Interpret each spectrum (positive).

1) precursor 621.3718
70.0651 100 C4H8N+
110.0712 88 C5H8N3+
235.1185 60 C11H15N4O2+
437.2500 46 C20H33N6O5+
86.0963 38 C5H12N+
621.3721 37 C29H49N8O7+ (precursor)
166.0611 25 C7H8N3O2+
84.0807 20 C5H10N+
72.0807 20 C4H10N+
207.1240 16 C10H15N4O+
129.1022 16 C6H13N2O+
490.2764 14 C23H36N7O5+
162.1027 13 C9H12N3+
419.2381 12 C17H33N5O7+•
Result: C29H49N8O7+; most likely C29H48N8O7 as [M+H]+. No structure assigned. (p = 0.98). Elutes at 3.8 min.

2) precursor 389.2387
72.0807 100 C4H10N+
86.0963 85 C5H12N+
258.1445 18 C11H20N3O4+
74.0600 13 C3H8NO+
70.0651 13 C4H8N+
159.0764 13 C6H11N2O3+
60.0445 11 C2H6NO+
132.1016 11 C6H14NO2+
201.1234 10 C9H17N2O3+
143.1177 10 C7H15N2O+
129.1018 9 C6H13N2O+
84.0442 9 C4H6NO+
55.0544 8 C4H7+
219.1335 8 C9H19N2O4+
Result: C17H33N4O6+; most likely C17H32N4O6 as [M+H]+. No structure assigned. (p = 0.98). Elutes at 3.8 min.

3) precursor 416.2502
72.0807 100 C4H10N+
129.1021 85 C6H13N2O+
84.0443 85 C4H6NO+
101.0709 81 C4H9N2O+
86.0963 65 C5H12N+
242.1494 63 C11H20N3O3+
243.1336 38 C11H19N2O4+
157.0971 37 C7H13N2O2+
260.1601 36 C11H22N3O4+
83.0602 35 C4H7N2+
285.1552 32 C12H21N4O4+
132.1019 25 C6H14NO2+
197.1279 20 C10H17N2O2+
70.0651 15 C4H8N+
Result: C18H34N5O6+; most likely C18H33N5O6 as [M+H]+. No structure assigned. (p = 1.00). Elutes at 3.8 min.
Structure candidates for C18H33N5O6 [M+H]+, most likely first: CC(C)CC(NC(=O)C(CCC(N)=O)NC(=O)C(NC(=O)CN)C(C)C)C(=O)O (in silico) 0.15; something else 0.85

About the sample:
Source: Mus musculus
Mass spectrometer: Q Exactive
Extract: 70% methanol
Genotype: Baat knockout
Material: duodenum
Project: BAAT knockout mouse metabolome
Repository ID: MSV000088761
